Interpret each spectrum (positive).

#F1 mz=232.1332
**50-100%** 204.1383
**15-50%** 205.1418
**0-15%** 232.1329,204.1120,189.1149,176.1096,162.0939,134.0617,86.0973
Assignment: Ion formula C14H18NO2+; adduct and structure open. Another ion of the same compound would help confirm this. Retention time: 3.7 min.
Annotated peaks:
- 232.1329: precursor
- 204.1383: C13H18NO+ loss of CO

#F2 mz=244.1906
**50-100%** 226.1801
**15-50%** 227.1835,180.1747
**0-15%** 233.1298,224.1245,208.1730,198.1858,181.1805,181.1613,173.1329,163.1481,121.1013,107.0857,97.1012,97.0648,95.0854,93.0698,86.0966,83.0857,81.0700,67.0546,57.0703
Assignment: Ion C13H26NO3+, likely [M+H]+ of C13H25NO3; structure open. Class: Fatty Acyls. Retention time: 3.8 min.
Annotated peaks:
- 226.1801: C13H24NO2+ loss of H2O
- 198.1858: C12H24NO+ loss of CH2O2
- 180.1747: C12H22N+ loss of CH2O2 + H2O
- 173.1329: C13H17+ loss of H9NO3
- 163.1481: C12H19+ loss of CH7NO3
- 121.1013: C9H13+
- 107.0857: C8H11+
- 97.1012: C7H13+
- 95.0854: C7H11+
- 93.0698: C7H9+
- 83.0857: C6H11+
- 81.0700: C6H9+
Chance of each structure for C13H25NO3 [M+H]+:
- 0.21 13-amino-13-oxotridecanoic acid, NC(=O)CCCCCCCCCCCC(=O)O (in silico)
- 0.79 something else

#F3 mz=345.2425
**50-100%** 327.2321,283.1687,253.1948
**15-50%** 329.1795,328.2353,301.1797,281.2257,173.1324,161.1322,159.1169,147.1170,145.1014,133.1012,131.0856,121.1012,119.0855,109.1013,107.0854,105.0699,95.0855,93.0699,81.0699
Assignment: Ion formula C22H33O3+; adduct and structure open. Retention time: 3.6 min.
Annotated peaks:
- 327.2321: C22H31O2+ loss of H2O
- 301.1797: C19H25O3+ loss of C3H8
- 283.1687: C19H23O2+ loss of C3H10O
- 281.2257: C21H29+ loss of CH2O2 + H2O
- 253.1948: C19H25+ loss of C3H8O3
- 173.1324: C13H17+
- 161.1322: C12H17+
- 159.1169: C12H15+
- 147.1170: C11H15+
- 145.1014: C11H13+
- 133.1012: C10H13+
- 131.0856: C10H11+
- 121.1012: C9H13+
- 119.0855: C9H11+
- 109.1013: C8H13+
- 107.0854: C8H11+
- 105.0699: C8H9+
- 95.0855: C7H11+
- 93.0699: C7H9+
- 81.0699: C6H9+

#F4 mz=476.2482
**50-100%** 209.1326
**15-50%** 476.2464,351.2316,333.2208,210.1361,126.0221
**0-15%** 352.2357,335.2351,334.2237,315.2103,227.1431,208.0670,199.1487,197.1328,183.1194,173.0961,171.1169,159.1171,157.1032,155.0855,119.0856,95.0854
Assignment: Ion formula C26H38NO5S+; adduct and structure open. Class: Steroids and steroid derivatives. Retention time: 3.6 min.
Annotated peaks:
- 476.2464: precursor
- 351.2316: C24H31O2+
- 333.2208: C24H29O+
- 315.2103: C24H27+
- 227.1431: C16H19O+
- 209.1326: C16H17+
- 199.1487: C15H19+
- 197.1328: C15H17+
- 183.1194: C11H19S+
- 173.0961: C12H13O+
- 171.1169: C13H15+
- 159.1171: C12H15+
- 155.0855: C12H11+
- 126.0221: C2H8NO3S+
- 119.0856: C9H11+
- 95.0854: C7H11+

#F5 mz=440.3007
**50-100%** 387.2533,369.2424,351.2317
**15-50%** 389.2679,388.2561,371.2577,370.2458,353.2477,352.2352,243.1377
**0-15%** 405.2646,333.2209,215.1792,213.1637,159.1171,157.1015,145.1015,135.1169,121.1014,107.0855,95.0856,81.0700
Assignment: Ion C24H42NO6+, likely [M+NH4]+ of C24H38O6; structure open. Retention time: 3.8 min.
Annotated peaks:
- 405.2646: C24H37O5+ loss of H2O + NH3
- 387.2533: C24H35O4+ loss of 2 H2O + NH3
- 369.2424: C24H33O3+ loss of H9NO3
- 351.2317: C24H31O2+ loss of H11NO4
- 215.1792: C16H23+
- 213.1637: C16H21+
- 159.1171: C12H15+
- 157.1015: C12H13+
- 145.1015: C11H13+
- 135.1169: C10H15+
- 121.1014: C9H13+
- 107.0855: C8H11+
- 95.0856: C7H11+
- 81.0700: C6H9+
Chance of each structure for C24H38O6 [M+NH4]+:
- 0.08 CC(CCC(=O)O)C1CCC2C3C(=O)C(O)C4CC(O)CCC4(C)C3CC(O)C12C
- 0.05 CC(CCC(=O)O)C1CCC2C3C(O)CC4CC(O)CCC4(C)C3C(O)C(=O)C12C
- 0.87 something else

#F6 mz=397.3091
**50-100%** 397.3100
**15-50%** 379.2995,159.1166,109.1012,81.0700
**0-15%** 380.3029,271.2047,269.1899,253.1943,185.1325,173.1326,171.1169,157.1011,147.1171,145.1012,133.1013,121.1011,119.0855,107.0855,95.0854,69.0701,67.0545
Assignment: Ion formula C27H41O2+; adduct and structure open. Class: Steroids and steroid derivatives. Retention time: 3.8 min.
Annotated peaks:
- 397.3100: precursor
- 379.2995: C27H39O+ loss of H2O
- 271.2047: C19H27O+
- 269.1899: C19H25O+
- 253.1943: C19H25+
- 185.1325: C14H17+
- 173.1326: C13H17+
- 171.1169: C13H15+
- 159.1166: C12H15+
- 157.1011: C12H13+
- 147.1171: C11H15+
- 145.1012: C11H13+
- 133.1013: C10H13+
- 121.1011: C9H13+
- 119.0855: C9H11+
- 109.1012: C8H13+
- 107.0855: C8H11+
- 95.0854: C7H11+
- 81.0700: C6H9+
- 69.0701: C5H9+
- 67.0545: C5H7+

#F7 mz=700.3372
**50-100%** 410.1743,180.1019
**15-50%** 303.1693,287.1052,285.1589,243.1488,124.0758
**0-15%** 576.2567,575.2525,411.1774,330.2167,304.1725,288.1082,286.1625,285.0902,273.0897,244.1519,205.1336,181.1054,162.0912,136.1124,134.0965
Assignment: Ion C35H50N5O8S+, likely [M+H]+ of C35H49N5O8S; structure open. Retention time: 3.7 min.
Annotated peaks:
- 575.2525: C28H39N4O7S+
- 410.1743: C19H28N3O5S+
- 330.2167: C19H28N3O2+
- 243.1488: C15H19N2O+
- 205.1336: C12H17N2O+
- 180.1019: C10H14NO2+
- 162.0912: C10H12NO+
- 136.1124: C9H14N+
- 134.0965: C9H12N+
- 124.0758: C7H10NO+
Chance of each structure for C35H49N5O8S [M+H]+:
- 0.06 CCC1=C(C)C(Cc2[nH]c(Cc3[nH]c(CC4NC(=O)C(C)=C4CC)c(C)c3CCC(=O)O)c(CCC(=O)NCCS(=O)(=O)O)c2C)NC1=O (in silico)
- 0.05 CCC1=C(C)C(Cc2[nH]c(Cc3[nH]c(CC4NC(=O)C(C)=C4CC)c(C)c3CCC(=O)NCCS(=O)(=O)O)c(CCC(=O)O)c2C)NC1=O (in silico)
- 0.89 something else

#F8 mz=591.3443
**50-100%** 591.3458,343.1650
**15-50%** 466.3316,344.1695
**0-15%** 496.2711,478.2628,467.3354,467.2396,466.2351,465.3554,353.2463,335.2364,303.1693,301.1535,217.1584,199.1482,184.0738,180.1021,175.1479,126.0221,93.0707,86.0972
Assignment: No annotation. Retention time: 3.7 min.

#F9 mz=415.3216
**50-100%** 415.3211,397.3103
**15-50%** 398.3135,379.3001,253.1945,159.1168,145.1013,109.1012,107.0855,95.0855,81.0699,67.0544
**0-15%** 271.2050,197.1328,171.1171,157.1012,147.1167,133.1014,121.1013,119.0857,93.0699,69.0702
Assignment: Ion formula C27H43O3+; adduct and structure open. Class: Steroids and steroid derivatives. Retention time: 3.8 min.
Annotated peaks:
- 415.3211: precursor
- 397.3103: C27H41O2+ loss of H2O
- 379.3001: C27H39O+ loss of 2 H2O
- 271.2050: C19H27O+
- 253.1945: C19H25+
- 197.1328: C15H17+
- 171.1171: C13H15+
- 159.1168: C12H15+
- 157.1012: C12H13+
- 147.1167: C11H15+
- 145.1013: C11H13+
- 133.1014: C10H13+
- 121.1013: C9H13+
- 119.0857: C9H11+
- 109.1012: C8H13+
- 107.0855: C8H11+
- 95.0855: C7H11+
- 93.0699: C7H9+
- 81.0699: C6H9+
- 69.0702: C5H9+
- 67.0544: C5H7+

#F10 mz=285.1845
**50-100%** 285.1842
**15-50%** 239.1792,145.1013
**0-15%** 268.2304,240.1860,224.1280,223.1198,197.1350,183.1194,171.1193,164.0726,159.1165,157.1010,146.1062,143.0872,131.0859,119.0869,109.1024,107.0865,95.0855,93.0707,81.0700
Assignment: Ion formula C19H25O2+; adduct and structure open. Retention time: 3.8 min.
Annotated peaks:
- 285.1842: precursor
- 240.1860: C18H24+•
- 239.1792: C18H23+ loss of CH2O2
- 159.1165: C12H15+
- 157.1010: C12H13+
- 145.1013: C11H13+
- 131.0859: C10H11+
- 107.0865: C8H11+
- 95.0855: C7H11+
- 93.0707: C7H9+
- 81.0700: C6H9+

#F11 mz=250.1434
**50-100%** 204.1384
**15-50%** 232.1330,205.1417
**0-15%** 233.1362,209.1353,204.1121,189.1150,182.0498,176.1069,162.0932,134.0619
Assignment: Ion formula C14H20NO3+; adduct and structure open. Retention time: 3.6 min.
Annotated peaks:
- 232.1330: C14H18NO2+ loss of H2O
- 204.1384: C13H18NO+ loss of CH2O2
- 176.1069: C11H14NO+ loss of C3H6O2

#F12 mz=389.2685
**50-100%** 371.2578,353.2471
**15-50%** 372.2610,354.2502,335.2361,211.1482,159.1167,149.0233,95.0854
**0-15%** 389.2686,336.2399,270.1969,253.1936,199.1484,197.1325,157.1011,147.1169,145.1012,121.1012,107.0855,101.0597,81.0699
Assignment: Ion formula C24H37O4+; adduct and structure open. May be an in-source fragment. Retention time: 3.6 min.
Annotated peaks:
- 389.2686: precursor
- 371.2578: C24H35O3+ loss of H2O
- 353.2471: C24H33O2+ loss of 2 H2O
- 335.2361: C24H31O+ loss of 3 H2O
- 270.1969: C19H26O+•
- 211.1482: C16H19+
- 199.1484: C15H19+
- 197.1325: C15H17+
- 159.1167: C12H15+
- 157.1011: C12H13+
- 149.0233: C8H5O3+
- 147.1169: C11H15+
- 145.1012: C11H13+
- 121.1012: C9H13+
- 107.0855: C8H11+
- 101.0597: C5H9O2+
- 95.0854: C7H11+
- 81.0699: C6H9+

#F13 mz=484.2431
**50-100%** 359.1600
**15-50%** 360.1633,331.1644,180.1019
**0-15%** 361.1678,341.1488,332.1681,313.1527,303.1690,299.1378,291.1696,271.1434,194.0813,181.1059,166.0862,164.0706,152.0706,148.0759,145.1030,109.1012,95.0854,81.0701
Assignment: Ion C26H34N3O6+, likely [M+H]+ of C26H33N3O6; structure open. Class: Tetrapyrroles and derivatives. Retention time: 3.7 min.
Annotated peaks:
- 359.1600: C19H23N2O5+
- 331.1644: C18H23N2O4+
- 303.1690: C17H23N2O3+
- 271.1434: C16H19N2O2+
- 194.0813: C10H12NO3+
- 180.1019: C10H14NO2+
- 166.0862: C9H12NO2+
- 152.0706: C8H10NO2+

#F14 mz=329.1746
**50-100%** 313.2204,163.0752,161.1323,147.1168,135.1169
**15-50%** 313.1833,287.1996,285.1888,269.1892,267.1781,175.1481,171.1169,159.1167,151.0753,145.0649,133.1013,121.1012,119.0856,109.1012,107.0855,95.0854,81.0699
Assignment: Ion formula C20H25O4+; adduct and structure open. Retention time: 3.7 min.
Annotated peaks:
- 175.1481: C13H19+
- 171.1169: C13H15+
- 163.0752: C10H11O2+
- 161.1323: C12H17+
- 159.1167: C12H15+
- 151.0753: C9H11O2+
- 147.1168: C11H15+
- 145.0649: C10H9O+
- 135.1169: C10H15+
- 133.1013: C10H13+
- 121.1012: C9H13+
- 119.0856: C9H11+
- 109.1012: C8H13+
- 107.0855: C8H11+
- 95.0854: C7H11+
- 81.0699: C6H9+
Chance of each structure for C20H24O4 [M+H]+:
- 0.27 Crocetin, CC(C=CC=C(C)C(=O)O)=CC=CC=C(C)C=CC=C(C)C(=O)O
- 0.73 something else

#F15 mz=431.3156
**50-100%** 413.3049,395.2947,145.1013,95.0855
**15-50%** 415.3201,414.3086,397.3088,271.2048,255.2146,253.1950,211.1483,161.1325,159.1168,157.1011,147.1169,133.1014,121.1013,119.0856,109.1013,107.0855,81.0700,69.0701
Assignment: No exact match. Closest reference: 9-acetyl-17-hydroxy-10,14-dimethyl-20-oxahexacyclo[11.9.0.0<2,10>.0<4,9>.0<14, 19>.0<19,21>]docosane, CC(=O)C12CCCCC1CC1C3CC4OC45CC(O)CCC5(C)C3CCC12C ([M+H]+ 387.2894), shifted by +44.0262 (+C2H4O). Likely C27H42O4, observed as [M+H]+. The scaffold is a hypothesis. Retention time: 3.6 min.
Annotated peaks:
- 413.3049: C27H41O3+ loss of H2O
- 395.2947: C27H39O2+ loss of 2 H2O
- 271.2048: C19H27O+
- 211.1483: C16H19+
- 161.1325: C12H17+
- 159.1168: C12H15+
- 157.1011: C12H13+
- 147.1169: C11H15+
- 145.1013: C11H13+
- 133.1014: C10H13+
- 121.1013: C9H13+
- 119.0856: C9H11+
- 109.1013: C8H13+
- 107.0855: C8H11+
- 95.0855: C7H11+
- 81.0700: C6H9+

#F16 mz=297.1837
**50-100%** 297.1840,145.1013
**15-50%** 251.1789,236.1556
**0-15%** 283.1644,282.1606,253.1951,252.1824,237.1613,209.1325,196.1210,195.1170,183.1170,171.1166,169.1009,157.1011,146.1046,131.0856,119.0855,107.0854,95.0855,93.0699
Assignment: Ion formula C20H25O2+; adduct and structure open. Retention time: 3.8 min.
Annotated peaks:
- 297.1840: precursor
- 282.1606: C19H22O2+•
- 253.1951: C19H25+ loss of CO2
- 251.1789: C19H23+ loss of CH2O2
- 236.1556: C18H20+•
- 209.1325: C16H17+ loss of C4H8O2
- 195.1170: C15H15+
- 183.1170: C14H15+
- 171.1166: C13H15+
- 169.1009: C13H13+
- 157.1011: C12H13+
- 145.1013: C11H13+
- 131.0856: C10H11+
- 119.0855: C9H11+
- 107.0854: C8H11+
- 95.0855: C7H11+
- 93.0699: C7H9+

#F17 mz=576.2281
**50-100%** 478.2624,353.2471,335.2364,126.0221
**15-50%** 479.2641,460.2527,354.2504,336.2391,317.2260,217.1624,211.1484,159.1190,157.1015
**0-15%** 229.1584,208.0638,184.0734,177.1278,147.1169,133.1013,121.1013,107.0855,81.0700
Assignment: Ion formula C26H42NO9S2+; adduct and structure open. Retention time: 3.8 min.
Annotated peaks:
- 478.2624: C26H40NO5S+ loss of H2O4S
- 353.2471: C24H33O2+
- 335.2364: C24H31O+
- 317.2260: C24H29+
- 229.1584: C16H21O+
- 217.1624: C12H25OS+
- 211.1484: C16H19+
- 208.0638: C7H14NO4S+
- 184.0734: C9H12O4+•
- 177.1278: C12H17O+
- 157.1015: C12H13+
- 147.1169: C11H15+
- 133.1013: C10H13+
- 126.0221: C2H8NO3S+
- 121.1013: C9H13+
- 107.0855: C8H11+
- 81.0700: C6H9+

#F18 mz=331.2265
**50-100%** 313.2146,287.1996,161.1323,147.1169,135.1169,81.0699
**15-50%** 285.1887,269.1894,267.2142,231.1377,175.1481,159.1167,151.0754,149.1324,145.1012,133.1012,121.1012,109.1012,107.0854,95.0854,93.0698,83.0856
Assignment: Unknown. Retention time: 3.6 min.

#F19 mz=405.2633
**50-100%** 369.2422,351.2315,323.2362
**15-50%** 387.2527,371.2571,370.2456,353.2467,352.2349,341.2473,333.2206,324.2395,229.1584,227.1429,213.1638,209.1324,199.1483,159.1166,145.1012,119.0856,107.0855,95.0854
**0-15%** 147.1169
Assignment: Ion formula C24H37O5+; adduct and structure open. May be an in-source fragment. Retention time: 3.8 min.
Annotated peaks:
- 387.2527: C24H35O4+ loss of H2O
- 369.2422: C24H33O3+ loss of 2 H2O
- 351.2315: C24H31O2+ loss of 3 H2O
- 341.2473: C23H33O2+ loss of CH2O2 + H2O
- 333.2206: C24H29O+ loss of H8O4
- 323.2362: C23H31O+ loss of CH6O4
- 229.1584: C16H21O+
- 227.1429: C16H19O+
- 213.1638: C16H21+
- 209.1324: C16H17+
- 199.1483: C15H19+
- 159.1166: C12H15+
- 147.1169: C11H15+
- 145.1012: C11H13+
- 119.0856: C9H11+
- 107.0855: C8H11+
- 95.0854: C7H11+

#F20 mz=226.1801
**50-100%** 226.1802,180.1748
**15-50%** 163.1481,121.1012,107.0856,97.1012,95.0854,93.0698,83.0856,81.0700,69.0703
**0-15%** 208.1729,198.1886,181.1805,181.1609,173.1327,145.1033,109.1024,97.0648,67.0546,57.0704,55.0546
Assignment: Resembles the [M+H-H2O]+ spectrum of FA 13:1;O2 (m/z 227.1642); the precursor differs by +HN -O. Ion formula C13H24NO2+. Likely change: O replaced by NH (such as acid to amide). The link is tentative. Retention time: 3.8 min.
Annotated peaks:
- 226.1802: precursor
- 180.1748: C12H22N+ loss of CH2O2
- 163.1481: C12H19+ loss of CH5NO2
- 121.1012: C9H13+
- 107.0856: C8H11+
- 97.1012: C7H13+
- 97.0648: C6H9O+
- 95.0854: C7H11+
- 93.0698: C7H9+
- 83.0856: C6H11+
- 81.0700: C6H9+
- 69.0703: C5H9+
- 67.0546: C5H7+
- 57.0704: C4H9+
- 55.0546: C4H7+

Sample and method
Organism or sample type: Mus musculus
MS platform: Q-Exactive
Preparation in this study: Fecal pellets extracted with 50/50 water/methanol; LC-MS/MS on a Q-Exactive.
Run details: medium: high-fat diet; treatment: intermittent hypoxia (IHH); time: collection 12; setting: In chamber; dose: 8 weeks; genotype: LDLR knockout; material: feces; latitude and longitude as deposited: 32.84 N, 117.26 W; extract: 50/50 water/methanol; cage: 1
Study: Mouse Fecal Metabolites
Keywords: Mouse, Fecal, Feces
Repository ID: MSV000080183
